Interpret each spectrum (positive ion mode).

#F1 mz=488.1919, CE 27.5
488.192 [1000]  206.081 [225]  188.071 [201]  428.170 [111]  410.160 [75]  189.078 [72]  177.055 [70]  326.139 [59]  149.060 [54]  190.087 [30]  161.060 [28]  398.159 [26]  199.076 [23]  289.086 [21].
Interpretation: The ion is C25H30NO9+.
Annotated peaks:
149.060: C9H9O2+
161.060: C10H9O2+
177.055: C10H9O3+
188.071: C11H10NO2+
189.078: C11H11NO2+•
190.087: C11H12NO2+
199.076: C13H11O2+
206.081: C11H12NO3+
326.139: C19H20NO4+ loss of C6H10O5
398.159: C22H24NO6+ loss of C3H6O3
410.160: C23H24NO6+ loss of C2H6O3
428.170: C23H26NO7+ loss of C2H4O2
488.192: precursor

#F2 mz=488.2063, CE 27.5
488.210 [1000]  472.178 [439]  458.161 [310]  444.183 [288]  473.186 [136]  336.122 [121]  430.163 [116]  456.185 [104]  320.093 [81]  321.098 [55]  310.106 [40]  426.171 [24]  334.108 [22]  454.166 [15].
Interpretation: The ion is C29H30NO6+.
Annotated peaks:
320.093: C19H14NO4+ loss of C10H16O2
334.108: C20H16NO4+ loss of C9H14O2
336.122: C20H18NO4+ loss of C9H12O2
426.171: C27H24NO4+ loss of C2H6O2
444.183: C27H26NO5+ loss of C2H4O
458.161: C27H24NO6+ loss of C2H6
472.178: C28H26NO6+ loss of CH4
488.210: precursor

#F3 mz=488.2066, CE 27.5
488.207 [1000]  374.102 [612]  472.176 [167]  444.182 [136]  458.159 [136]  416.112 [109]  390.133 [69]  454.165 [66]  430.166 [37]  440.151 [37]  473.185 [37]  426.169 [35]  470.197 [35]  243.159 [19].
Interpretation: Ion formula probably C29H30NO6+.
Annotated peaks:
374.102: C22H16NO5+ loss of C7H14O
390.133: C23H20NO5+ loss of C6H10O
416.112: C24H18NO6+ loss of C5H12
426.169: C27H24NO4+ loss of C2H6O2
430.166: C26H24NO5+ loss of C3H6O
440.151: C27H22NO5+ loss of C2H8O
444.182: C27H26NO5+ loss of C2H4O
454.165: C28H24NO5+ loss of CH6O
458.159: C27H24NO6+ loss of C2H6
470.197: C29H28NO5+ loss of H2O
472.176: C28H26NO6+ loss of CH4
488.207: precursor

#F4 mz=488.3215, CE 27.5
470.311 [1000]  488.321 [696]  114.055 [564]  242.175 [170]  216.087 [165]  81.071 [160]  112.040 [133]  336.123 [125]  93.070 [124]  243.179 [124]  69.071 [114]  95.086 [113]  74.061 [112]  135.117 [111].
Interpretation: Ion C25H46NO8+; neutral C25H45NO8, RDBE 4; structure open.
Annotated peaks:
69.071: C5H9+
74.061: C3H8NO+
81.071: C6H9+
93.070: C7H9+
95.086: C7H11+
112.040: C5H6NO2+
114.055: C5H8NO2+
135.117: C10H15+
216.087: C9H14NO5+
242.175: C13H24NO3+
470.311: C25H44NO7+ loss of H2O
488.321: precursor

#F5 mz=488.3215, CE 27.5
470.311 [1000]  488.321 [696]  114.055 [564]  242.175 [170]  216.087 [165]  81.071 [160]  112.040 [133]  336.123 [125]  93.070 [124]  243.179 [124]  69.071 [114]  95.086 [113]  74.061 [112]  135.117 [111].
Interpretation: Level 4: C25H45NO8 | [M+H]+.
Annotated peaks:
69.071: C5H9+
74.061: C3H8NO+
81.071: C6H9+
93.070: C7H9+
95.086: C7H11+
112.040: C5H6NO2+
114.055: C5H8NO2+
135.117: C10H15+
216.087: C9H14NO5+
242.175: C13H24NO3+
470.311: C25H44NO7+ loss of H2O
488.321: precursor

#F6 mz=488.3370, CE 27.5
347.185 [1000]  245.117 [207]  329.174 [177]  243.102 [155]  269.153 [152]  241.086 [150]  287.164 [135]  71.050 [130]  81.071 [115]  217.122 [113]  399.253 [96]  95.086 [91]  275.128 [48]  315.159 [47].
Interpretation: Ion formula probably C29H46NO5+.
Annotated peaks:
71.050: C4H7O+
81.071: C6H9+
95.086: C7H11+
217.122: C14H17O2+
241.086: C15H13O3+
243.102: C15H15O3+
245.117: C15H17O3+
269.153: C18H21O2+
275.128: C16H19O4+
287.164: C18H23O3+
315.159: C19H23O4+ loss of C10H23NO
329.174: C20H25O4+ loss of C9H21NO
347.185: C20H27O5+ loss of C9H19N
399.253: C25H35O4+ loss of C4H11NO

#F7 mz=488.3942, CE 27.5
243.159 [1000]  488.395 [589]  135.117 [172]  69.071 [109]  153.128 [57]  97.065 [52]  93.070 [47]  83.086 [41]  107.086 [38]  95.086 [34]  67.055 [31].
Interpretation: Ion C27H54NO6+, likely [M+NH4]+ of C27H50O6; structure open.
Annotated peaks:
69.071: C5H9+
83.086: C6H11+
93.070: C7H9+
97.065: C6H9O+
135.117: C10H15+
153.128: C10H17O+
243.159: C13H23O4+
488.395: precursor
Structure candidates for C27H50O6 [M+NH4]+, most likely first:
CCCCCCCCCCCCCC(=O)OCCOC(=O)CCCCCCCCCC(=O)O (in silico): 0.08
something else: 0.92

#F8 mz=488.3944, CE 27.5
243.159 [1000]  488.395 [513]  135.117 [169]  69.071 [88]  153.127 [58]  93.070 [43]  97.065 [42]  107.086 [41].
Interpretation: Ion C27H54NO6+, likely [M+NH4]+ of C27H50O6; structure open.
Annotated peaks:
69.071: C5H9+
93.070: C7H9+
97.065: C6H9O+
107.086: C8H11+
135.117: C10H15+
153.127: C10H17O+
243.159: C13H23O4+
488.395: precursor
Structure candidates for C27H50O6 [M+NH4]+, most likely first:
CCCCCCCCCCCCCC(=O)OCCOC(=O)CCCCCCCCCC(=O)O (in silico): 0.08
something else: 0.92

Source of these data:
Organism listed for the study: Coptis chinensis
Instrument: Q Exactive
Data set: Reference metabolome of Coptis chinensis, several tissues, redundant spectra removed
